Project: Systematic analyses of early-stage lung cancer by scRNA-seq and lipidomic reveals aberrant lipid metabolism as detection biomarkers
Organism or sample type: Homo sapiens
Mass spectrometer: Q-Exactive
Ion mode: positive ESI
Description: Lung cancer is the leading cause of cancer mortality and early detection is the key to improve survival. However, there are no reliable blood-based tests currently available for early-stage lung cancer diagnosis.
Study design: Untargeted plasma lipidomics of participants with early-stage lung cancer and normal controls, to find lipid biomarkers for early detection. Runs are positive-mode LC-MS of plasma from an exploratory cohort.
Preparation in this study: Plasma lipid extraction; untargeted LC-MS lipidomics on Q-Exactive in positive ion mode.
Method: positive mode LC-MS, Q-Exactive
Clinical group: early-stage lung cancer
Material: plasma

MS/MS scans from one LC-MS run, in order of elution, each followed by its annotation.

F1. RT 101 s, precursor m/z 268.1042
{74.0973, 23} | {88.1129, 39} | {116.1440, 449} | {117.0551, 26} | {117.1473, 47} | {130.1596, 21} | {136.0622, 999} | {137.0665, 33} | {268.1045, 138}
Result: C10H14N5O4+; most likely C10H13N5O4 as [M+H]+. No structure assigned. Class: Purine nucleosides.
Peak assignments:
- m/z 268.1045 precursor
- m/z 136.0622 C5H6N5+
Structure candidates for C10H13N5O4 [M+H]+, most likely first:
- 0.33 Adenosine, Nc1ncnc2c1ncn2C1OC(CO)C(O)C1O
- 0.67 none of these

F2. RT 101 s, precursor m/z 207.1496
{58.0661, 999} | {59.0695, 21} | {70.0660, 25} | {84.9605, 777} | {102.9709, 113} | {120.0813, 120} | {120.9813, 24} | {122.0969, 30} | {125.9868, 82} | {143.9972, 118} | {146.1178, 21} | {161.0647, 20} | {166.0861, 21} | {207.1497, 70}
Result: C12H19N2O+; most likely C12H18N2O as [M+H]+. No structure assigned.
Peak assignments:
- m/z 207.1497 precursor
- m/z 120.0813 C8H10N+ (C4H9NO lost)
- m/z 58.0661 C3H8N+
Structure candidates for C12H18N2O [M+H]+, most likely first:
- 0.23 Norlidocaine, CCNCC(=O)Nc1c(C)cccc1C
- 0.04 2-amino-2',6'-butyroxylidide, CCC(N)C(=O)Nc1c(C)cccc1C
- 0.04 2-(dimethylamino)-N-(2,6-dimethylphenyl)acetamide, Cc1cccc(C)c1NC(=O)CN(C)C
- 0.69 none of these

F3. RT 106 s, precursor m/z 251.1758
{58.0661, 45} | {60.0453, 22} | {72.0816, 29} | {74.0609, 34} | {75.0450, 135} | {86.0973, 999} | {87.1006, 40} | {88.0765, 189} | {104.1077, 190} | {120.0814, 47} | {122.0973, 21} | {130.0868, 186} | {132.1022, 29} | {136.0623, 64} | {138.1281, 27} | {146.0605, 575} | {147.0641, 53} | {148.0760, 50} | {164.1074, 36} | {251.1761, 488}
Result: C14H23N2O2+; most likely C14H22N2O2 as [M+H]+. No structure assigned.
Peak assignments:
- m/z 251.1761 precursor
- m/z 148.0760 C9H10NO+
- m/z 130.0868 C6H12NO2+
- m/z 120.0814 C8H10N+
- m/z 104.1077 C5H14NO+
- m/z 88.0765 C4H10NO+
- m/z 86.0973 C5H12N+
- m/z 75.0450 C3H7O2+
- m/z 58.0661 C3H8N+
Structure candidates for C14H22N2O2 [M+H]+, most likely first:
- 0.31 Lidocaine-N-Oxide, CC[N+]([O-])(CC)CC(=O)Nc1c(C)cccc1C
- 0.69 none of these

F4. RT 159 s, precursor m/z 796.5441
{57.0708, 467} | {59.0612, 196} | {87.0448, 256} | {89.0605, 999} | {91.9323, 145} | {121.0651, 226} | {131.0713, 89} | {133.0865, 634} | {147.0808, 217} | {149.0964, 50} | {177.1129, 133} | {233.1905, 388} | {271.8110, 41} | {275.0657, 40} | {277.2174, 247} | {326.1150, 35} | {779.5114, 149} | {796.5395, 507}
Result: C40H78NO14+; most likely C40H74O14 as [M+NH4]+. No structure assigned. Class: Benzene and substituted derivatives.
Peak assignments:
- m/z 796.5395 precursor
- m/z 277.2174 C18H29O2+
- m/z 233.1905 C16H25O+
- m/z 177.1129 C8H17O4+
- m/z 149.0964 C10H13O+
- m/z 147.0808 C10H11O+
- m/z 133.0865 C6H13O3+
- m/z 131.0713 C6H11O3+
- m/z 121.0651 C8H9O+
- m/z 89.0605 C4H9O2+
- m/z 87.0448 C4H7O2+
- m/z 57.0708 C4H9+
Structure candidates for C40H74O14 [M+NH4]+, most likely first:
- 0.48 Triton X-100.13, CC(C)(C)CC(C)(C)c1ccc(OCCOCCOCCOCCOCCOCCOCCOCCOCCOCCOCCOCCOCCO)cc1
- 0.15 CCCCCCCCc1ccc(OCCOCCOCCOCCOCCOCCOCCOCCOCCOCCOCCOCCOCCO)cc1
- 0.37 none of these

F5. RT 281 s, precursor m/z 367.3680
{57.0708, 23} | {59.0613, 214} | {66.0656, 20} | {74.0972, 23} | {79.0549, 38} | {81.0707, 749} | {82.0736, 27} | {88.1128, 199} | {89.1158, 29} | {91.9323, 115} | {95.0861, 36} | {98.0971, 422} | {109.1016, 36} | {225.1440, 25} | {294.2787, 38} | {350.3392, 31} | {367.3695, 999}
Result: The ion is C23H47N2O+.
Peak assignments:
- m/z 367.3695 precursor
- m/z 294.2787 C19H36NO+ (C4H11N lost)
- m/z 109.1016 C8H13+
- m/z 98.0971 C6H12N+
- m/z 95.0861 C7H11+
- m/z 88.1128 C5H14N+
- m/z 81.0707 C6H9+
- m/z 79.0549 C6H7+
- m/z 59.0613 C2H7N2+

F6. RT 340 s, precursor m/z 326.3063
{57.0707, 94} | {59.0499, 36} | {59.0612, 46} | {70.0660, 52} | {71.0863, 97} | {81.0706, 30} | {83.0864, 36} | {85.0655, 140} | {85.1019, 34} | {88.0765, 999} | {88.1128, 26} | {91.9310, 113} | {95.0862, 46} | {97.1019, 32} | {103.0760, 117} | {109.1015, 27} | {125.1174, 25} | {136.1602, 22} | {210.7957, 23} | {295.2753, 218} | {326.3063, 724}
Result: C20H40NO2+; most likely C20H39NO2 as [M+H]+. No structure assigned.
Peak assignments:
- m/z 326.3063 precursor
- m/z 103.0760 C5H11O2+
- m/z 95.0862 C7H11+
- m/z 88.0765 C4H10NO+
- m/z 85.0655 C5H9O+
- m/z 71.0863 C5H11+
- m/z 70.0660 C4H8N+
- m/z 57.0707 C4H9+
Structure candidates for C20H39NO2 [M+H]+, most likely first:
- 0.44 1-morpholin-4-ylhexadecan-1-one, CCCCCCCCCCCCCCCC(=O)N1CCOCC1
- 0.56 none of these

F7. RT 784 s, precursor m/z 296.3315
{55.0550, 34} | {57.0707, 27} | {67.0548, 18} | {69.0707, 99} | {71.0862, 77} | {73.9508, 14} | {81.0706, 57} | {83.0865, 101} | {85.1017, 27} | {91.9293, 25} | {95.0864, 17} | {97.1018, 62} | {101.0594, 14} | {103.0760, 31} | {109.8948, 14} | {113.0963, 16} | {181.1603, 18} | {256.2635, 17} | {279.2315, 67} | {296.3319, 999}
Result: The ion is C20H42N+.
Peak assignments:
- m/z 296.3319 precursor
- m/z 97.1018 C7H13+
- m/z 95.0864 C7H11+
- m/z 85.1017 C6H13+
- m/z 83.0865 C6H11+
- m/z 81.0706 C6H9+
- m/z 71.0862 C5H11+
- m/z 69.0707 C5H9+
- m/z 67.0548 C5H7+
- m/z 57.0707 C4H9+
- m/z 55.0550 C4H7+

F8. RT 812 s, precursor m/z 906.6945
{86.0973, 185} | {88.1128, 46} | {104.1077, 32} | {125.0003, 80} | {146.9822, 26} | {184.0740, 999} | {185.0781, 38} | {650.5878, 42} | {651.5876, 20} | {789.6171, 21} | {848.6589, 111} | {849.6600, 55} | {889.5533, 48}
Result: Ion formula probably C53H97NO8P+.
Peak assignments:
- m/z 848.6589 C50H91NO7P+ (C3H6O lost)
- m/z 125.0003 C2H6O4P+
- m/z 88.1128 C5H14N+
- m/z 86.0973 C5H12N+
